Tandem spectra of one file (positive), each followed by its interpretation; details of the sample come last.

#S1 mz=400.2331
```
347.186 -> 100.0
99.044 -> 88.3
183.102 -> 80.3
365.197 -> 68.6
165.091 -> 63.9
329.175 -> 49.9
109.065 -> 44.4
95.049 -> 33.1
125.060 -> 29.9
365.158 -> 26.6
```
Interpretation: Likely formula C20H30O7 ([M+NH4]+, ion C20H34NO7+). (p = 0.96). Retention time: 5.5 min.
Peaks:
95.049 C6H7O+
99.044 C5H7O2+
109.065 C7H9O+
125.060 C7H9O2+
165.091 C10H13O2+
183.102 C10H15O3+
329.175 C20H25O4+ (H9NO3 lost)
347.186 C20H27O5+ (2 H2O + NH3 lost)
365.197 C20H29O6+ (H2O + NH3 lost)

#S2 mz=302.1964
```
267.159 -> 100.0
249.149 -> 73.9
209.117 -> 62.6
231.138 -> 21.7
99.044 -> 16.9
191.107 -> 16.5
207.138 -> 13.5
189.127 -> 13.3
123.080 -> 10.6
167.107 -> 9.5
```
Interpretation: Composition C15H28NO5+; not identified further. (p = 1.00). Retention time: 5.6 min.
Peaks:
99.044 C5H7O2+
167.107 C10H15O2+
189.127 C13H17O+
191.107 C12H15O2+
207.138 C13H19O2+ (C2H9NO3 lost)
209.117 C12H17O3+ (C3H11NO2 lost)
231.138 C15H19O2+ (H9NO3 lost)
249.149 C15H21O3+ (2 H2O + NH3 lost)
267.159 C15H23O4+ (H2O + NH3 lost)

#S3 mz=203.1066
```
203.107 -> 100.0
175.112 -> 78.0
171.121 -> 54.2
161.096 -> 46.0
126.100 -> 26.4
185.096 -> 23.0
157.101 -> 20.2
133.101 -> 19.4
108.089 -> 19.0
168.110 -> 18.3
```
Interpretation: Composition C13H15O2+; not identified further. (p = 0.99). Retention time: 5.6 min.
Peaks:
157.101 C12H13+ (CH2O2 lost)
161.096 C11H13O+ (C2H2O lost)
175.112 C12H15O+ (CO lost)
185.096 C13H13O+ (H2O lost)
203.107 C13H15O2+ precursor

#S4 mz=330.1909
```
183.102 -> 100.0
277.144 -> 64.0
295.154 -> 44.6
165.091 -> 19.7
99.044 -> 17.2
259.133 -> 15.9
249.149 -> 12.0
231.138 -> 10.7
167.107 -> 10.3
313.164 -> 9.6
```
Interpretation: Likely formula C16H24O6 ([M+NH4]+, ion C16H28NO6+). (p = 1.00). Retention time: 5.6 min.
Peaks:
99.044 C5H7O2+
165.091 C10H13O2+
167.107 C10H15O2+
183.102 C10H15O3+
231.138 C15H19O2+ (CH9NO4 lost)
249.149 C15H21O3+ (CH7NO3 lost)
259.133 C16H19O3+ (H9NO3 lost)
277.144 C16H21O4+ (2 H2O + NH3 lost)
295.154 C16H23O5+ (H2O + NH3 lost)
313.164 C16H25O6+ (NH3 lost)

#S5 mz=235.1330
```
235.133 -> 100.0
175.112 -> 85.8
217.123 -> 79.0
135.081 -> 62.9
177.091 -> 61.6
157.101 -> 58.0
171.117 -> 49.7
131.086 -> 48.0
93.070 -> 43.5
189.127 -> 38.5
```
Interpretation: Level 3: related to the [M+H-2H2O]+ ion of Dihydroartemisinin, CC1CCC2C(C)C(O)OC3OC4(C)CCC1C32OO4, with -CH2 (-14.0157 Da). That gives C14H19O3+. The scaffold is a hypothesis. Retention time: 5.6 min.
Peaks:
93.070 C7H9+
131.086 C10H11+
157.101 C12H13+ (C2H6O3 lost)
171.117 C13H15+ (CH2O2 + H2O lost)
175.112 C12H15O+ (C2H4O2 lost)
177.091 C11H13O2+ (C3H6O lost)
189.127 C13H17O+ (CH2O2 lost)
217.123 C14H17O2+ (H2O lost)
235.133 C14H19O3+ precursor

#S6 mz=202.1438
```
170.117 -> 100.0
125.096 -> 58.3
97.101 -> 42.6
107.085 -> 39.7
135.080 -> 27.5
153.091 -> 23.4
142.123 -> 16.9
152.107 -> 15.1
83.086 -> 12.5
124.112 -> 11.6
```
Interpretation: Composition C10H20NO3+; not identified further. (p = 1.00). Retention time: 5.7 min.
Peaks:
83.086 C6H11+
97.101 C7H13+
107.085 C8H11+ (C2H9NO3 lost)
124.112 C8H14N+ (C2H6O3 lost)
125.096 C8H13O+ (C2H7NO2 lost)
142.123 C8H16NO+ (C2H4O2 lost)
152.107 C9H14NO+ (CH6O2 lost)
153.091 C9H13O2+ (CH7NO lost)
170.117 C9H16NO2+ (CH4O lost)

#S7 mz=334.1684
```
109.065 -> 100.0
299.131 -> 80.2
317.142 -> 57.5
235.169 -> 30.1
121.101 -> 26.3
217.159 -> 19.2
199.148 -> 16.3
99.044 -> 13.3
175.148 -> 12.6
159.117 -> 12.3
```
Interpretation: Likely formula C15H24O5S ([M+NH4]+, ion C15H28NO5S+). (p = 0.93). Retention time: 5.7 min.
Peaks:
99.044 C5H7O2+
109.065 C7H9O+
159.117 C12H15+
175.148 C13H19+
235.169 C15H23O2+ (H5NO3S lost)
299.131 C15H23O4S+ (H2O + NH3 lost)
317.142 C15H25O5S+ (NH3 lost)

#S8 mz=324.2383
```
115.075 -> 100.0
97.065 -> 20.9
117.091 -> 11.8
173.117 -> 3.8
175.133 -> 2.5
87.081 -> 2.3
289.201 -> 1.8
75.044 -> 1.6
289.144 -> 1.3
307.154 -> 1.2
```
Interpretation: Composition C15H34NO6+; not identified further. (p = 1.00). Retention time: 5.7 min.
Peaks:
97.065 C6H9O+
115.075 C6H11O2+
117.091 C6H13O2+

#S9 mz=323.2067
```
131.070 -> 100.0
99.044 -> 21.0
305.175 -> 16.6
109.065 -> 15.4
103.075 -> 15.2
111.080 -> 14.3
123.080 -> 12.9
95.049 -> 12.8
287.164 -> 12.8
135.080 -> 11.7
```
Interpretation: Composition C15H31O7+; not identified further. Another ion of the same compound would help confirm this. (p = 0.91). Retention time: 5.7 min.
Peaks:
95.049 C6H7O+
99.044 C5H7O2+
103.075 C5H11O2+
109.065 C7H9O+
111.080 C7H11O+
131.070 C6H11O3+

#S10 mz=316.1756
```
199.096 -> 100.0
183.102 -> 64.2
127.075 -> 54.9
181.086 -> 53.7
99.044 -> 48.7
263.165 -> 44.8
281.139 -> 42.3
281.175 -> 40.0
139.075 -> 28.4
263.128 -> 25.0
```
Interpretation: Likely formula C15H22O6 ([M+NH4]+, ion C15H26NO6+). (p = 0.99). Retention time: 5.7 min.
Peaks:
99.044 C5H7O2+
127.075 C7H11O2+
139.075 C8H11O2+
181.086 C10H13O3+
183.102 C10H15O3+
199.096 C10H15O4+
263.128 C15H19O4+ (2 H2O + NH3 lost)
281.139 C15H21O5+ (H2O + NH3 lost)

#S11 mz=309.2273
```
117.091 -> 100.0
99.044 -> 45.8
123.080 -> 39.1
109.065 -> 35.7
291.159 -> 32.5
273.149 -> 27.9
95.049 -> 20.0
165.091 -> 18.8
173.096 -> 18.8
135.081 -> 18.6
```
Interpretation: Likely formula C15H32O6 ([M+H]+, ion C15H33O6+). (p = 0.93). Retention time: 5.7 min.
Peaks:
95.049 C6H7O+
99.044 C5H7O2+
109.065 C7H9O+
117.091 C6H13O2+
165.091 C10H13O2+

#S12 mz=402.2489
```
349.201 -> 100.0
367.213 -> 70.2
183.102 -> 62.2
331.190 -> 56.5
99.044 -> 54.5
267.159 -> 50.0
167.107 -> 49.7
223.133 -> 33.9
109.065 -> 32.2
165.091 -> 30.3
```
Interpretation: Likely formula C20H32O7 ([M+NH4]+, ion C20H36NO7+). (p = 0.90). Retention time: 5.7 min.
Peaks:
99.044 C5H7O2+
109.065 C7H9O+
165.091 C10H13O2+
167.107 C10H15O2+
183.102 C10H15O3+
223.133 C13H19O3+
267.159 C15H23O4+
331.190 C20H27O4+ (H9NO3 lost)
349.201 C20H29O5+ (2 H2O + NH3 lost)
367.213 C20H31O6+ (H2O + NH3 lost)

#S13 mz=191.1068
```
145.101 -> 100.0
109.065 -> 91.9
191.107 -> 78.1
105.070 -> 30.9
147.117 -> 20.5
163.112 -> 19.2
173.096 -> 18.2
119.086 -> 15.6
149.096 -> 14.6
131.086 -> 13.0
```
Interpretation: Composition C12H15O2+; not identified further. (p = 1.00). Retention time: 5.8 min.
Peaks:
105.070 C8H9+ (C4H6O2 lost)
109.065 C7H9O+ (C5H6O lost)
119.086 C9H11+ (C3H4O2 lost)
131.086 C10H11+ (C2H4O2 lost)
147.117 C11H15+ (CO2 lost)
163.112 C11H15O+ (CO lost)
173.096 C12H13O+ (H2O lost)
191.107 C12H15O2+ precursor

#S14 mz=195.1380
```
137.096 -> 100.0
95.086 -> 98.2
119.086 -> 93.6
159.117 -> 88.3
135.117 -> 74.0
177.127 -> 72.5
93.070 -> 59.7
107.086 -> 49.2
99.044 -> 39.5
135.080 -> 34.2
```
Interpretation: Composition C12H19O2+; not identified further. (p = 1.00). Retention time: 5.8 min.
Peaks:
93.070 C7H9+
95.086 C7H11+
99.044 C5H7O2+ (C7H12 lost)
107.086 C8H11+ (C4H8O2 lost)
119.086 C9H11+ (C3H8O2 lost)
135.117 C10H15+ (C2H4O2 lost)
137.096 C9H13O+ (C3H6O lost)
159.117 C12H15+ (2 H2O lost)
177.127 C12H17O+ (H2O lost)

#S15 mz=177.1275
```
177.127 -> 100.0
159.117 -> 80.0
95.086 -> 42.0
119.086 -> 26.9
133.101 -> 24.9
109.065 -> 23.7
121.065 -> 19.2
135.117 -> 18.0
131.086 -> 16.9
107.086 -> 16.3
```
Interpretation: Composition C12H17O+; not identified further. (p = 1.00). Retention time: 5.8 min.
Peaks:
95.086 C7H11+ (C5H6O lost)
107.086 C8H11+ (C4H6O lost)
109.065 C7H9O+ (C5H8 lost)
119.086 C9H11+ (C3H6O lost)
121.065 C8H9O+ (C4H8 lost)
131.086 C10H11+ (C2H6O lost)
135.117 C10H15+ (C2H2O lost)
159.117 C12H15+ (H2O lost)
177.127 C12H17O+ precursor

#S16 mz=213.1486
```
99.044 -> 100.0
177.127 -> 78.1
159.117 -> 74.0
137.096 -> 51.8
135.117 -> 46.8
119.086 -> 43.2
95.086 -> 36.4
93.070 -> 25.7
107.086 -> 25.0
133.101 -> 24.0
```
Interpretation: Composition C12H21O3+; not identified further. (p = 1.00). Retention time: 5.9 min.
Peaks:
93.070 C7H9+
95.086 C7H11+
99.044 C5H7O2+
107.086 C8H11+
119.086 C9H11+ (C3H10O3 lost)
135.117 C10H15+ (C2H6O3 lost)
137.096 C9H13O+ (C3H8O2 lost)
159.117 C12H15+ (3 H2O lost)
177.127 C12H17O+ (2 H2O lost)

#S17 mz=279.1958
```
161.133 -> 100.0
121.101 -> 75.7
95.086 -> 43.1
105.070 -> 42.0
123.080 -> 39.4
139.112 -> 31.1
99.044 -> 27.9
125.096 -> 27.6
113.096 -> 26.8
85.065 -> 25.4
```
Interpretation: Composition C17H27O3+; not identified further. (p = 1.00). Retention time: 5.9 min.
Peaks:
85.065 C5H9O+
95.086 C7H11+
99.044 C5H7O2+
105.070 C8H9+
113.096 C7H13O+
125.096 C8H13O+
139.112 C9H15O+
161.133 C12H17+

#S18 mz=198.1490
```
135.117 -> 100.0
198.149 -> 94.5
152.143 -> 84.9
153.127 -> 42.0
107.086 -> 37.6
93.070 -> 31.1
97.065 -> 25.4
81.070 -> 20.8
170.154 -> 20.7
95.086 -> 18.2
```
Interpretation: Composition C11H20NO2+; not identified further. (p = 1.00). Retention time: 5.9 min.
Peaks:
81.070 C6H9+
93.070 C7H9+
95.086 C7H11+
97.065 C6H9O+
107.086 C8H11+ (C3H9NO2 lost)
135.117 C10H15+ (CH5NO2 lost)
152.143 C10H18N+ (CH2O2 lost)
153.127 C10H17O+ (CH3NO lost)
170.154 C10H20NO+ (CO lost)
198.149 C11H20NO2+ precursor

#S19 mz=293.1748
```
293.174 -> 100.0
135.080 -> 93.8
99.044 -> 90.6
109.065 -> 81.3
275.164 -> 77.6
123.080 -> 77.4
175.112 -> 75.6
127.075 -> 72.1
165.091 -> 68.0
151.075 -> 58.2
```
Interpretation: Composition C17H25O4+; not identified further. (p = 1.00). Retention time: 5.9 min.
Peaks:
99.044 C5H7O2+
109.065 C7H9O+
127.075 C7H11O2+
151.075 C9H11O2+
165.091 C10H13O2+
175.112 C12H15O+
275.164 C17H23O3+ (H2O lost)
293.174 C17H25O4+ precursor

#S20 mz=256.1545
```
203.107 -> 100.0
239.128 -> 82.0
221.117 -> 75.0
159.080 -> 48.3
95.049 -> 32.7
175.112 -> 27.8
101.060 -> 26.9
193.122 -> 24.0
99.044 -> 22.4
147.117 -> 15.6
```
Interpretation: Likely formula C13H18O4 ([M+NH4]+, ion C13H22NO4+). (p = 0.95). Retention time: 5.9 min.
Peaks:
95.049 C6H7O+
99.044 C5H7O2+
101.060 C5H9O2+
147.117 C11H15+
159.080 C11H11O+ (C2H11NO3 lost)
175.112 C12H15O+ (CH7NO3 lost)
193.122 C12H17O2+ (CH5NO2 lost)
203.107 C13H15O2+ (2 H2O + NH3 lost)
221.117 C13H17O3+ (H2O + NH3 lost)
239.128 C13H19O4+ (NH3 lost)

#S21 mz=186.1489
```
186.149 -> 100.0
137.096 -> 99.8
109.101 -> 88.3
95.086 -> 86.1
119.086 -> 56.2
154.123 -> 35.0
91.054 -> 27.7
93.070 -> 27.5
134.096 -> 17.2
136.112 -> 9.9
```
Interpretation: Composition C10H20NO2+; not identified further. (p = 1.00). Retention time: 5.9 min.
Peaks:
91.054 C7H7+ (C3H13NO2 lost)
93.070 C7H9+ (C3H11NO2 lost)
95.086 C7H11+ (C3H9NO2 lost)
109.101 C8H13+ (C2H7NO2 lost)
119.086 C9H11+ (CH9NO2 lost)
134.096 C9H12N+ (CH8O2 lost)
136.112 C9H14N+ (CH6O2 lost)
137.096 C9H13O+ (CH7NO lost)
154.123 C9H16NO+ (CH4O lost)
186.149 C10H20NO2+ precursor

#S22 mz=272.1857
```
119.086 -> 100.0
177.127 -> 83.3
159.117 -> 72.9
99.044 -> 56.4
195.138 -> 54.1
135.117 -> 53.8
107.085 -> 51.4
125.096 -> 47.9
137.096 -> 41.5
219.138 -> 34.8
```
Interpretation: Composition C14H26NO4+; not identified further. (p = 1.00). Retention time: 5.9 min.
Peaks:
99.044 C5H7O2+
107.085 C8H11+
119.086 C9H11+
125.096 C8H13O+
135.117 C10H15+
137.096 C9H13O+
159.117 C12H15+
177.127 C12H17O+ (C2H9NO3 lost)
195.138 C12H19O2+ (C2H7NO2 lost)
219.138 C14H19O2+ (2 H2O + NH3 lost)

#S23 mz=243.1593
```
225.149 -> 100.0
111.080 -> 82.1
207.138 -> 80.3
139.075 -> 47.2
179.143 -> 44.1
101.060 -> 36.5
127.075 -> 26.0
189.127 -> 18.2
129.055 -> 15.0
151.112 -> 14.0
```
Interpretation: Composition C13H23O4+; not identified further. (p = 0.99). Retention time: 5.9 min.
Peaks:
101.060 C5H9O2+
111.080 C7H11O+
127.075 C7H11O2+
129.055 C6H9O3+
139.075 C8H11O2+
151.112 C10H15O+ (C3H8O3 lost)
179.143 C12H19O+ (CH2O2 + H2O lost)
189.127 C13H17O+ (3 H2O lost)
207.138 C13H19O2+ (2 H2O lost)
225.149 C13H21O3+ (H2O lost)

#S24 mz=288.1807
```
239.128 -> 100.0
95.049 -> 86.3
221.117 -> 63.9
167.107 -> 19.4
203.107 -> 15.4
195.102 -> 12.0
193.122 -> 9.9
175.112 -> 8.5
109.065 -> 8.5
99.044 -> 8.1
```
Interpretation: Composition C14H26NO5+; not identified further. (p = 1.00). Retention time: 6.0 min.
Peaks:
95.049 C6H7O+
99.044 C5H7O2+
109.065 C7H9O+
167.107 C10H15O2+
175.112 C12H15O+
193.122 C12H17O2+ (C2H9NO3 lost)
195.102 C11H15O3+ (C3H11NO2 lost)
203.107 C13H15O2+ (CH11NO3 lost)
221.117 C13H17O3+ (CH9NO2 lost)
239.128 C13H19O4+ (CH7NO lost)

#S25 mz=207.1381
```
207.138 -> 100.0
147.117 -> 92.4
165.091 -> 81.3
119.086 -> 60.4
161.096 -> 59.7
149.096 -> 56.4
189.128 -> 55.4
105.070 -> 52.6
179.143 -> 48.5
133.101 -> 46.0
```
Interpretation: Composition C13H19O2+; not identified further. (p = 1.00) Co-elutes with S23, which gives this ion as a fragment: possibly formed in the source. Retention time: 6.0 min.
Peaks:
105.070 C8H9+
119.086 C9H11+ (C4H8O2 lost)
147.117 C11H15+ (C2H4O2 lost)
161.096 C11H13O+ (C2H6O lost)
165.091 C10H13O2+ (C3H6 lost)
179.143 C12H19O+ (CO lost)
189.128 C13H17O+ (H2O lost)
207.138 C13H19O2+ precursor

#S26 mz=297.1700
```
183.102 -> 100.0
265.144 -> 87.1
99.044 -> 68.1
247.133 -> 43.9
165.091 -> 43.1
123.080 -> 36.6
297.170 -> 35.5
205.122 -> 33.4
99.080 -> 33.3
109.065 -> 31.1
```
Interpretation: Composition C16H25O5+; not identified further. (p = 0.99). Retention time: 6.0 min.
Peaks:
99.044 C5H7O2+
99.080 C6H11O+
109.065 C7H9O+
165.091 C10H13O2+
183.102 C10H15O3+
205.122 C13H17O2+ (C3H8O3 lost)
247.133 C15H19O3+ (CH6O2 lost)
265.144 C15H21O4+ (CH4O lost)
297.170 C16H25O5+ precursor

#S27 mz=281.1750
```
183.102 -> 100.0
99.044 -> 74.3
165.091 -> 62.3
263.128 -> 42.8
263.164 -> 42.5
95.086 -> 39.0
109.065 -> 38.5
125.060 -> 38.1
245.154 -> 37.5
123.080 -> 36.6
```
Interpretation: Composition C16H25O4+; not identified further. (p = 1.00). Retention time: 6.0 min.
Peaks:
95.086 C7H11+
99.044 C5H7O2+
109.065 C7H9O+
125.060 C7H9O2+
165.091 C10H13O2+
183.102 C10H15O3+ (C6H10O lost)
245.154 C16H21O2+ (2 H2O lost)
263.164 C16H23O3+ (H2O lost)

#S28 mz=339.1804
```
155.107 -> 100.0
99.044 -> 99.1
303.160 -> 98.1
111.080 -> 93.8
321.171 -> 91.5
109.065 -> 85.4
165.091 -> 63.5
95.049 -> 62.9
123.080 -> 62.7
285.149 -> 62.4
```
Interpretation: Composition C18H27O6+; not identified further. (p = 0.99). Retention time: 6.0 min.
Peaks:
95.049 C6H7O+
99.044 C5H7O2+
109.065 C7H9O+
111.080 C7H11O+
155.107 C9H15O2+
165.091 C10H13O2+
285.149 C18H21O3+ (3 H2O lost)
303.160 C18H23O4+ (2 H2O lost)
321.171 C18H25O5+ (H2O lost)

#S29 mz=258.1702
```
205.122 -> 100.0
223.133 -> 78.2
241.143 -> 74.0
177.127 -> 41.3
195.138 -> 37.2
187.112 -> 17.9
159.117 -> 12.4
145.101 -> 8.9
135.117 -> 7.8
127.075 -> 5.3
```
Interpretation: Likely formula C13H20O4 ([M+NH4]+, ion C13H24NO4+). (p = 0.99). Retention time: 6.0 min.
Peaks:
127.075 C7H11O2+
135.117 C10H15+
159.117 C12H15+ (CH9NO4 lost)
177.127 C12H17O+ (CH7NO3 lost)
187.112 C13H15O+ (H9NO3 lost)
195.138 C12H19O2+ (CH5NO2 lost)
205.122 C13H17O2+ (2 H2O + NH3 lost)
223.133 C13H19O3+ (H2O + NH3 lost)
241.143 C13H21O4+ (NH3 lost)

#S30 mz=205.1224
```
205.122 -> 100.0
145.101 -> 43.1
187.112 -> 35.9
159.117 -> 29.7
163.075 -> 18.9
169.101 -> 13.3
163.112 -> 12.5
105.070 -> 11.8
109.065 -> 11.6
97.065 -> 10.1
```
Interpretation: Composition C13H17O2+; not identified further. (p = 1.00) Possibly an in-source product of S26. Retention time: 6.0 min.
Peaks:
97.065 C6H9O+
105.070 C8H9+
109.065 C7H9O+ (C6H8O lost)
159.117 C12H15+ (CH2O2 lost)
163.075 C10H11O2+ (C3H6 lost)
163.112 C11H15O+ (C2H2O lost)
169.101 C13H13+ (2 H2O lost)
187.112 C13H15O+ (H2O lost)
205.122 C13H17O2+ precursor

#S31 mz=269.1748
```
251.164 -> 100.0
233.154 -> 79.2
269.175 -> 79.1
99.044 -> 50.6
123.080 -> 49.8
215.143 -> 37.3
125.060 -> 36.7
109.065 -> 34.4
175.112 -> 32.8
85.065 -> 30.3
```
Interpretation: Composition C15H25O4+; not identified further. (p = 0.99). Retention time: 6.1 min.
Peaks:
85.065 C5H9O+
99.044 C5H7O2+
109.065 C7H9O+
125.060 C7H9O2+
175.112 C12H15O+ (C3H10O3 lost)
215.143 C15H19O+ (3 H2O lost)
233.154 C15H21O2+ (2 H2O lost)
251.164 C15H23O3+ (H2O lost)
269.175 C15H25O4+ precursor

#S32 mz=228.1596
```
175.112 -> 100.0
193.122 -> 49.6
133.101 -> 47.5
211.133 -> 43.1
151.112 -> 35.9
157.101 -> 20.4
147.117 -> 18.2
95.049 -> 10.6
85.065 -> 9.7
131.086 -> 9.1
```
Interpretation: Likely formula C12H18O3 ([M+NH4]+, ion C12H22NO3+). (p = 0.98). Retention time: 6.1 min.
Peaks:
85.065 C5H9O+
95.049 C6H7O+
131.086 C10H11+ (C2H11NO3 lost)
147.117 C11H15+ (CH7NO3 lost)
151.112 C10H15O+ (C2H7NO2 lost)
157.101 C12H13+ (H9NO3 lost)
175.112 C12H15O+ (2 H2O + NH3 lost)
193.122 C12H17O2+ (H2O + NH3 lost)
211.133 C12H19O3+ (NH3 lost)
Chance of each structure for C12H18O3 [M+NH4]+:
Jasmonic acid, CCC=CCC1C(=O)CCC1CC(=O)O: 15%
none of these: 85%

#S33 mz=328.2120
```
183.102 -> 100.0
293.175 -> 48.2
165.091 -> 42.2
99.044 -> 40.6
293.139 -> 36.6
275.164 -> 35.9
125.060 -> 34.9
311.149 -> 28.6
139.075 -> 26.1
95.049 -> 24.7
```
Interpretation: Likely formula C17H26O5 ([M+NH4]+, ion C17H30NO5+). (p = 0.98). Retention time: 6.1 min.
Peaks:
95.049 C6H7O+
99.044 C5H7O2+
125.060 C7H9O2+
139.075 C8H11O2+
165.091 C10H13O2+
183.102 C10H15O3+
275.164 C17H23O3+ (2 H2O + NH3 lost)
293.175 C17H25O4+ (H2O + NH3 lost)

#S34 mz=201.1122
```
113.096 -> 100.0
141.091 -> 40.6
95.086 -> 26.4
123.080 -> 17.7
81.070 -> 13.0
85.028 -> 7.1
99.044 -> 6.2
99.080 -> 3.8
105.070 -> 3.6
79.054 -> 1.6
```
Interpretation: Composition C10H17O4+; not identified further. (p = 1.00). Retention time: 6.1 min.
Peaks:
81.070 C6H9+
85.028 C4H5O2+
95.086 C7H11+
99.044 C5H7O2+
113.096 C7H13O+ (C3H4O3 lost)
141.091 C8H13O2+ (C2H4O2 lost)

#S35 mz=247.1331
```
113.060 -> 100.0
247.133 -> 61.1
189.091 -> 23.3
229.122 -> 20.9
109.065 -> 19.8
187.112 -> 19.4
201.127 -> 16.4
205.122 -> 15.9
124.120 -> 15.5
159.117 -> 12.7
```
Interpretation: Composition C15H19O3+; not identified further. (p = 1.00). Retention time: 6.1 min.
Peaks:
109.065 C7H9O+
113.060 C6H9O2+
159.117 C12H15+ (C3H4O3 lost)
187.112 C13H15O+ (C2H4O2 lost)
189.091 C12H13O2+ (C3H6O lost)
201.127 C14H17O+ (CH2O2 lost)
205.122 C13H17O2+ (C2H2O lost)
229.122 C15H17O2+ (H2O lost)
247.133 C15H19O3+ precursor

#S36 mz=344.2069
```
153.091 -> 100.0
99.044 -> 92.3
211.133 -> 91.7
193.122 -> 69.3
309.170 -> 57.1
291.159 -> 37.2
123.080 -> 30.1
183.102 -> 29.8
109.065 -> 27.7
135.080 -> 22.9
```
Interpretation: Composition C17H30NO6+; not identified further. (p = 0.99). Retention time: 6.1 min.
Peaks:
99.044 C5H7O2+
109.065 C7H9O+
153.091 C9H13O2+
183.102 C10H15O3+
193.122 C12H17O2+
211.133 C12H19O3+
291.159 C17H23O4+ (2 H2O + NH3 lost)
309.170 C17H25O5+ (H2O + NH3 lost)

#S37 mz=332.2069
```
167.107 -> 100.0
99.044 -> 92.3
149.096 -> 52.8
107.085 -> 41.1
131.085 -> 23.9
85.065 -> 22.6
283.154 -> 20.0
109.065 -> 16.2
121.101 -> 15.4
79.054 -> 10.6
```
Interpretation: Composition C16H30NO6+; not identified further. (p = 1.00). Retention time: 6.1 min.
Peaks:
79.054 C6H7+
85.065 C5H9O+
99.044 C5H7O2+
107.085 C8H11+
109.065 C7H9O+
131.085 C10H11+
167.107 C10H15O2+
283.154 C15H23O5+ (CH7NO lost)

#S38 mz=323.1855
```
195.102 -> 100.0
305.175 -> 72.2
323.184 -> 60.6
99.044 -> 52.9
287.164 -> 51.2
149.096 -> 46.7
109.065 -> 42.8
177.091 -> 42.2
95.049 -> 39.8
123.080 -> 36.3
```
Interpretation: Composition C18H27O5+; not identified further. (p = 0.98). Retention time: 6.1 min.
Peaks:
95.049 C6H7O+
99.044 C5H7O2+
109.065 C7H9O+
177.091 C11H13O2+
195.102 C11H15O3+
287.164 C18H23O3+ (2 H2O lost)
305.175 C18H25O4+ (H2O lost)
323.184 C18H27O5+ precursor

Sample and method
Source given for the study: environmental samples
Mass spectrometer: Q Exactive
Study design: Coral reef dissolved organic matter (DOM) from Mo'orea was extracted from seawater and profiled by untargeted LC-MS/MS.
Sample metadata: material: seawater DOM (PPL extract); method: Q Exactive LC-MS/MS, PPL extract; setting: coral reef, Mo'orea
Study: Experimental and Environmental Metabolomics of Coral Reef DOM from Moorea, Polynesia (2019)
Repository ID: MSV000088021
